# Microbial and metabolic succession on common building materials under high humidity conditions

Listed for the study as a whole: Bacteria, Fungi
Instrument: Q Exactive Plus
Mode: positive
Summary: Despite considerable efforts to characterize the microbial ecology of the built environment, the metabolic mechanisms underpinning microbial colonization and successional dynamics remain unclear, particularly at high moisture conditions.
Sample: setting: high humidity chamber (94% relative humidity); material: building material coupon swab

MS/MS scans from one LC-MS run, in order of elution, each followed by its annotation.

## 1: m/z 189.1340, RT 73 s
{189.1346, 813} <precursor>, {172.1075, 197} <C7H14N3O2+ (NH3 lost)>, {144.1127, 512} <C6H14N3O+ (CH3NO lost)>, {130.0859, 999} <C6H12NO2+ (CH5N3 lost)>, {125.9860, 154}, {102.9706, 55}, {88.9530, 64}, {84.9600, 630}, {84.0811, 687} <C5H10N+>, {60.0814, 245} <C3H10N+>
Annotation: Ion formula C7H17N4O2+; adduct and structure open. Likely class: Carboxylic acids and derivatives.

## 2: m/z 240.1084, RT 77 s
{240.1081, 999} <precursor>, {224.0844, 48}, {223.0819, 554} <C9H11N4O3+ (NH3 lost)>, {205.0710, 49} <C9H9N4O2+ (H2O + NH3 lost)>, {204.0871, 141} <C9H10N5O+ (2 H2O lost)>, {187.0612, 89} <C9H7N4O+ (2 H2O + NH3 lost)>, {121.0507, 642} <C5H5N4+>
Annotation: C9H14N5O3+; most likely C9H13N5O3 as [M+H]+. No structure assigned. Likely class: Imidazopyrimidines.

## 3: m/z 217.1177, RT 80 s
{217.1193, 147} <precursor>, {200.1027, 193}, {159.0647, 122} <C7H11O4+ (C2H6N2 lost)>, {158.0923, 129}, {146.0918, 132}, {116.0705, 449} <C5H10NO2+>, {84.0811, 107} <C5H10N+>, {74.0605, 131} <C3H8NO+>, {70.0656, 999} <C4H8N+>, {69.0704, 156} <C5H9+>
Annotation: C9H17N2O4+; most likely C9H16N2O4 as [M+H]+. No structure assigned. Likely class: Carboxylic acids and derivatives.

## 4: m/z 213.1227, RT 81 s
{213.1230, 999} <precursor>, {196.1076, 248}, {167.1174, 51} <C9H15N2O+ (CH2O2 lost)>, {154.0610, 95}, {116.0707, 97} <C5H10NO2+ (C5H7NO lost)>, {113.0713, 172} <C5H9N2O+>, {110.0716, 100}, {104.1072, 173} <C5H14NO+>, {80.0499, 268} <C5H6N+>, {70.0657, 451} <C4H8N+>
Annotation: C10H17N2O3+; most likely C10H16N2O3 as [M+H]+. No structure assigned. Likely class: Carboxylic acids and derivatives.
Chance of each structure for C10H16N2O3 [M+H]+: Pro-Pro, O=C(O)C1CCCN1C(=O)C1CCCN1: 39%; other: 61%

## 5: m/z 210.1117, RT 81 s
{210.1117, 999} <precursor>, {175.1186, 75}, {164.1062, 151} <C10H14NO+ (CH2O2 lost)>, {110.0598, 119} <C6H8NO+>, {101.0597, 76} <C5H9O2+>, {87.0442, 83} <C4H7O2+>, {86.0965, 73} <C5H12N+>, {85.0652, 108} <C5H9O+>, {84.0445, 76} <C4H6NO+>, {80.0499, 171} <C5H6N+>
Annotation: C11H16NO3+; most likely C11H15NO3 as [M+H]+. No structure assigned.
Chance of each structure for C11H15NO3 [M+H]+: p-Lactophenetide, CCOc1ccc(NC(=O)C(C)O)cc1: 26%; other: 74%

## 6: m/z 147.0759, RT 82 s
{147.0757, 43} <precursor>, {130.0859, 330}, {130.0495, 711} <C5H8NO3+ (NH3 lost)>, {102.0915, 54}, {102.0551, 107} <C4H8NO2+ (CH3NO lost)>, {90.0552, 43} <C3H8NO2+ (C2H3NO lost)>, {87.0443, 67} <C4H7O2+ (CH4N2O lost)>, {84.0811, 616}, {84.0447, 999} <C4H6NO+ (CH5NO2 lost)>
Annotation: Ion formula C5H11N2O3+; adduct and structure open. Likely class: Carboxylic acids and derivatives.

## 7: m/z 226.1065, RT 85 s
{226.1059, 999} <precursor>, {180.1012, 152} <C10H14NO2+ (CH2O2 lost)>, {124.0391, 75} <C6H6NO2+>, {116.0704, 61} <C5H10NO2+>, {102.0551, 211} <C4H8NO2+>, {96.0446, 260} <C5H6NO+>, {95.0607, 84}, {85.0651, 174} <C5H9O+>, {84.0811, 213} <C5H10N+>, {70.0657, 57} <C4H8N+>
Annotation: Ion formula C11H16NO4+; adduct and structure open.

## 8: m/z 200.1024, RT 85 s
{200.1026, 999} <precursor>, {182.0919, 835} <C8H12N3O2+ (H2O lost)>, {154.0970, 688} <C7H12N3O+ (CH2O2 lost)>, {147.0647, 145}, {129.0545, 108} <C6H9O3+ (C2H5N3 lost)>, {114.0661, 152} <C4H8N3O+ (C4H6O2 lost)>, {87.0443, 131} <C4H7O2+>, {70.0656, 274} <C4H8N+>, {69.0704, 109} <C5H9+>, {69.0340, 369} <C4H5O+>
Annotation: C8H14N3O3+; most likely C8H13N3O3 as [M+H]+. No structure assigned.
Chance of each structure for C8H13N3O3 [M+H]+: 4-(2-imino-3-methyl-5-oxoimidazolidin-1-yl)butanoic acid, CN1CC(=O)N(CCCC(=O)O)C1=N: 26%; other: 74%

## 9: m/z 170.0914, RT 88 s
{170.0918, 999} <precursor>, {153.0645, 76}, {142.0970, 224} <C6H12N3O+ (CO lost)>, {130.0494, 123}, {117.0545, 96}, {100.0757, 282} <C5H10NO+ (C2H2N2O lost)>, {99.0441, 138} <C5H7O2+ (C2H5N3 lost)>, {84.0446, 84} <C4H6NO+ (C3H6N2O lost)>, {81.0451, 125} <C4H5N2+ (C3H7NO2 lost)>, {69.0340, 193} <C4H5O+>
Annotation: C7H12N3O2+; most likely C7H11N3O2 as [M+H]+. No structure assigned.

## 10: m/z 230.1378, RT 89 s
{230.1386, 397} <precursor>, {186.1054, 238}, {171.0645, 211} <C8H11O4+ (C3H9N lost)>, {127.0322, 388}, {85.0287, 999} <C4H5O2+>, {70.0656, 69} <C4H8N+>, {60.0814, 189} <C3H10N+>
Annotation: CAR 4:1, C11H19NO4, [M+H]+; acylcarnitine by its class-specific fragments. Double-bond position and branching are not determined.

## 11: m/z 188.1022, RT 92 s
{188.1030, 481} <precursor>, {144.1377, 144}, {144.1127, 184} <C6H14N3O+ (CO2 lost)>, {126.0911, 192}, {116.0704, 200} <C5H10NO2+ (C2H4N2O lost)>, {86.0967, 271} <C5H12N+>, {85.0651, 194} <C5H9O+>, {84.0811, 999} <C5H10N+>, {72.0812, 122} <C4H10N+>, {70.0656, 171} <C4H8N+>
Annotation: Ion formula C7H14N3O3+; adduct and structure open.
Chance of each structure for C7H13N3O3 [M+H]+: 5-guanidino-3-methyl-2-oxopentanoic acid, CC(CCNC(=N)N)C(=O)C(=O)O: 11%; 6-(diaminomethylideneamino)-2-oxohexanoic acid, NC(N)=NCCCCC(=O)C(=O)O: 5%; other: 84%

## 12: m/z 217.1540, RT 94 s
{118.0862, 41} <C5H12NO2+ (C5H9NO lost)>, {116.0704, 134} <C5H10NO2+>, {85.0287, 168} <C4H5O2+>, {72.0812, 999} <C4H10N+>, {70.0656, 51} <C4H8N+>, {69.0703, 43} <C5H9+>
Annotation: C10H21N2O3+; most likely C10H20N2O3 as [M+H]+. No structure assigned. Likely class: Carboxylic acids and derivatives.
Chance of each structure for C10H20N2O3 [M+H]+: Valylvaline, CC(C)C(N)C(=O)NC(C(=O)O)C(C)C: 21%; 2-(2-aminopentanoylamino)-3-methylbutanoic acid, CCCC(N)C(=O)NC(C(=O)O)C(C)C: 3%; other: 76%

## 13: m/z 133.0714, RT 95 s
{116.0340, 55}, {88.0396, 222}, {87.1001, 125}, {87.0556, 137}, {86.0968, 298}, {74.0241, 474} <C2H4NO2+ (CH5N3 lost)>, {70.0293, 49}, {69.0704, 42}, {61.0403, 999}
Annotation: C3H9N4O2+; most likely C3H8N4O2 as [M+H]+. No structure assigned.
Chance of each structure for C3H8N4O2 [M+H]+: methylenediurea, NC(=O)NCNC(N)=O: 17%; N-methyl-N-[[methyl(nitroso)amino]methyl]nitrous amide, CN(CN(C)N=O)N=O: 6%; other: 77%

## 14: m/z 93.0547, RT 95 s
{84.0154, 45}, {75.0445, 87} <C3H7O2+ (H2O lost)>, {57.0342, 999} <C3H5O+ (2 H2O lost)>, {56.9655, 113}
Annotation: Ion formula C3H9O3+; adduct and structure open. Another ion of the same compound would help confirm this.

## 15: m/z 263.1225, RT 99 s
{134.0808, 999} <C5H12NO3+>, {130.0860, 444} <C6H12NO2+>, {130.0497, 286} <C5H8NO3+>, {102.0551, 907} <C4H8NO2+>, {88.0760, 909} <C4H10NO+>, {86.0968, 326} <C5H12N+>, {85.0288, 517} <C4H5O2+>, {84.0448, 456} <C4H6NO+>, {70.0656, 356} <C4H8N+>, {56.0502, 251} <C3H6N+>
Annotation: C10H19N2O6+; most likely C10H18N2O6 as [M+H]+. No structure assigned. Likely class: Carboxylic acids and derivatives.
Chance of each structure for C10H18N2O6 [M+H]+: COCCC(NC(=O)CCC(N)C(=O)O)C(=O)O (in silico): 21%; other: 79%

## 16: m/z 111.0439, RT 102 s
{111.0439, 642} <precursor>, {93.0701, 258}, {83.0495, 999} <C5H7O+ (CO lost)>, {79.0182, 132} <C5H3O+ (CH4O lost)>, {69.0704, 521}, {69.0340, 283} <C4H5O+ (C2H2O lost)>, {67.0546, 145} <C5H7+ (CO2 lost)>, {56.9654, 226}, {55.0549, 424} <C4H7+ (C2O2 lost)>, {55.0184, 135} <C3H3O+ (C3H4O lost)>
Annotation: Ion formula C6H7O2+; adduct and structure open. May be an in-source fragment.

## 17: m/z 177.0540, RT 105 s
{150.0261, 53}, {149.0228, 999} <C8H5O3+ (C2H4 lost)>, {143.0698, 55}, {141.0541, 261}, {125.0595, 64}, {123.0439, 57} <C7H7O2+ (C3H2O lost)>, {113.0596, 203}, {111.0440, 91} <C6H7O2+ (C4H2O lost)>, {83.0495, 118}
Annotation: Ion formula C10H9O3+; adduct and structure open.

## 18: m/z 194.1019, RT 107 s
{149.0230, 101}, {142.0578, 49}, {141.0542, 999} <C7H9O3+ (2 H2O + NH3 lost)>, {123.0438, 140} <C7H7O2+ (H9NO3 lost)>, {113.0597, 349} <C6H9O2+ (CH7NO3 lost)>, {111.0440, 186} <C6H7O2+ (CH9NO3 lost)>, {89.0599, 68} <C4H9O2+>, {83.0496, 149} <C5H7O+>, {81.0340, 68} <C5H5O+>, {69.0340, 47} <C4H5O+>
Annotation: C7H16NO5+; most likely C7H12O5 as [M+NH4]+. No structure assigned.

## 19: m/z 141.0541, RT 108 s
{141.0545, 148} <precursor>, {123.0439, 134} <C7H7O2+ (H2O lost)>, {113.0597, 928} <C6H9O2+ (CO lost)>, {111.0441, 225} <C6H7O2+ (CH2O lost)>, {95.0858, 105}, {95.0494, 176} <C6H7O+ (CH2O2 lost)>, {85.0287, 97} <C4H5O2+ (C3H4O lost)>, {83.0495, 999} <C5H7O+ (C2H2O2 lost)>, {67.0548, 156} <C5H7+ (C2H2O3 lost)>, {55.0185, 339} <C3H3O+ (C4H6O2 lost)>
Annotation: Ion formula C7H9O3+; adduct and structure open.

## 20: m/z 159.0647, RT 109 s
{159.0647, 186} <precursor>, {141.0543, 376} <C7H9O3+ (H2O lost)>, {123.0438, 144} <C7H7O2+ (2 H2O lost)>, {113.9636, 464}, {113.0597, 999} <C6H9O2+ (CH2O2 lost)>, {111.0440, 288} <C6H7O2+ (CH4O2 lost)>, {85.0288, 234} <C4H5O2+ (C3H6O2 lost)>, {83.0495, 806} <C5H7O+ (C2H4O3 lost)>, {81.0339, 150} <C5H5O+ (C2H6O3 lost)>, {55.0185, 168} <C3H3O+>
Annotation: C7H11O4+; most likely C7H10O4 as [M+H]+. No structure assigned.

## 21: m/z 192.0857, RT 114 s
{164.9843, 793}, {157.0493, 999} <C7H9O4+ (H2O + NH3 lost)>, {139.0388, 351} <C7H7O3+ (2 H2O + NH3 lost)>, {129.0180, 379} <C5H5O4+ (C2H9NO lost)>, {118.9423, 489}, {111.0439, 437} <C6H7O2+ (CH7NO3 lost)>, {90.9480, 374}, {85.0286, 320} <C4H5O2+>, {69.0340, 335} <C4H5O+>, {59.0498, 535} <C3H7O+>
Annotation: Ion formula C7H14NO5+; adduct and structure open.
Chance of each structure for C7H10O5 [M+NH4]+: shikimic acid, O=C(O)C1=CC(O)C(O)C(O)C1: 10%; 4,7-dihydroxy-3,3a,4,5,7,7a-hexahydrofuro[2,3-c]pyran-2-one, O=C1CC2C(O)COC(O)C2O1: 6%; other: 84%

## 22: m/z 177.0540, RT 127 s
{150.0262, 51}, {149.0229, 999} <C8H5O3+ (C2H4 lost)>, {141.0542, 131}, {113.0596, 110}, {111.0440, 43} <C6H7O2+ (C4H2O lost)>, {83.0495, 56}
Annotation: Ion formula C10H9O3+; adduct and structure open.

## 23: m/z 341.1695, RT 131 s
{341.1687, 999} <precursor>, {295.1641, 150} <C15H23N2O4+ (CH2O2 lost)>, {181.0602, 96} <C8H9N2O3+>, {166.0860, 158} <C9H12NO2+>, {131.0445, 119} <C4H7N2O3+>, {120.0808, 205} <C8H10N+>, {118.0861, 187} <C5H12NO2+>, {85.0289, 40} <C4H5O2+>, {84.0447, 33} <C4H6NO+>, {70.0657, 146} <C4H8N+>
Annotation: C16H25N2O6+; most likely C16H24N2O6 as [M+H]+. No structure assigned. Likely class: Carboxylic acids and derivatives.
Chance of each structure for C16H24N2O6 [M+H]+: Miridesap, O=C(O)C1CCCN1C(=O)CCCCC(=O)N1CCCC1C(=O)O: 10%; other: 90%

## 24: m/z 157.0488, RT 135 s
{157.0489, 262} <precursor>, {139.0750, 269}, {139.0385, 505} <C7H7O3+ (H2O lost)>, {121.1011, 262}, {111.0440, 999} <C6H7O2+ (CH2O2 lost)>, {97.0650, 444}, {97.0286, 313} <C5H5O2+ (C2H4O2 lost)>, {93.0702, 324}, {83.0495, 440} <C5H7O+ (C2H2O3 lost)>, {69.0704, 345} <C5H9+ (C2O4 lost)>
Annotation: Precursor ion composition C7H9O4+; no structure assigned.

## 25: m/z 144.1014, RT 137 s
{144.1016, 999} <precursor>, {126.0910, 53} <C7H12NO+ (H2O lost)>, {99.0442, 70} <C5H7O2+ (C2H7N lost)>, {98.9844, 134}, {98.0603, 391} <C5H8NO+ (C2H6O lost)>, {85.0287, 106} <C4H5O2+ (C3H9N lost)>, {84.9601, 141}, {84.0448, 48} <C4H6NO+ (C3H8O lost)>, {81.0703, 49} <C6H9+ (CH5NO2 lost)>, {69.0340, 55} <C4H5O+ (C3H9NO lost)>
Annotation: Ion formula C7H14NO2+; adduct and structure open.

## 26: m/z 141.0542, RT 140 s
{141.0542, 292} <precursor>, {123.0440, 151} <C7H7O2+ (H2O lost)>, {113.0596, 999} <C6H9O2+ (CO lost)>, {111.0441, 185} <C6H7O2+ (CH2O lost)>, {95.0858, 299}, {95.0493, 342} <C6H7O+ (CH2O2 lost)>, {85.0287, 170}, {83.0495, 371} <C5H7O+ (C2H2O2 lost)>, {71.0496, 207} <C4H7O+ (C3H2O2 lost)>, {67.0547, 371} <C5H7+ (C2H2O3 lost)>
Annotation: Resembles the [M+H]+ spectrum of 4-Hydroxy-2,5-Dimethylfuran-3(2h)-One (CC1=C(O)C(=O)C(C)O1, m/z 129.0546); the precursor differs by +C. That gives C7H8O3 ([M+H]+). Treat the relationship as a lead only.

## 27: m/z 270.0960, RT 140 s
{252.9190, 288}, {234.0748, 392}, {224.0920, 249} <C11H14NO4+ (CH2O2 lost)>, {206.0805, 999} <C11H12NO3+ (CH2O2 + H2O lost)>, {188.0700, 532} <C11H10NO2+ (CH6O4 lost)>, {162.0908, 448} <C10H12NO+>, {151.0750, 608} <C9H11O2+>, {145.0647, 333} <C10H9O+>, {98.9843, 514}, {74.0242, 213} <C2H4NO2+>
Annotation: C12H16NO6+; most likely C12H15NO6 as [M+H]+. No structure assigned.
Chance of each structure for C12H15NO6 [M+H]+: NC(CC(O)(Cc1ccc(O)cc1)C(=O)O)C(=O)O: 19%; other: 81%

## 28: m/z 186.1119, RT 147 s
{186.1120, 544} <precursor>, {141.0544, 685} <C7H9O3+ (C2H7N lost)>, {140.0703, 999} <C7H10NO2+ (C2H6O lost)>, {123.0804, 440} <C8H11O+ (CH5NO2 lost)>, {109.1014, 587} <C8H13+ (CH3NO3 lost)>, {109.0649, 581} <C7H9O+ (C2H7NO2 lost)>, {107.0856, 856} <C8H11+ (CH5NO3 lost)>, {93.0702, 518} <C7H9+ (C2H7NO3 lost)>, {81.0703, 676} <C6H9+>, {67.0547, 418} <C5H7+>
Annotation: Ion formula C9H16NO3+; adduct and structure open.

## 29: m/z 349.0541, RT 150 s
{223.1804, 142}, {223.0336, 202}, {148.0597, 175} <C5H10NO4+>, {137.0454, 999} <C5H5N4O+>, {136.0615, 109}, {130.0500, 109} <C5H8NO3+>, {129.1385, 131}, {98.9845, 94}, {97.0287, 116} <C5H5O2+>, {84.0448, 116} <C4H6NO+>
Annotation: C10H14N4O8P+; most likely C10H13N4O8P as [M+H]+. No structure assigned. Likely class: Purine nucleotides.
Chance of each structure for C10H13N4O8P [M+H]+: Inosine-5'-monophosphate, O=c1nc[nH]c2c1ncn2C1OC(COP(=O)(O)O)C(O)C1O: 17%; O=P(O)(O)OCC1OC(Oc2ncnc3nc[nH]c23)C(O)C1O: 3%; other: 80%

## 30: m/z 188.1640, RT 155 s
{153.1267, 579} <C10H17O+ (H2O + NH3 lost)>, {153.0904, 405}, {142.0492, 548}, {135.1164, 999} <C10H15+ (2 H2O + NH3 lost)>, {125.0596, 381}, {114.0550, 438}, {111.0444, 377}, {109.1014, 355} <C8H13+ (C2H9NO2 lost)>, {107.0855, 475} <C8H11+ (C2H11NO2 lost)>, {100.0760, 516}
Annotation: Ion formula C10H22NO2+; adduct and structure open.
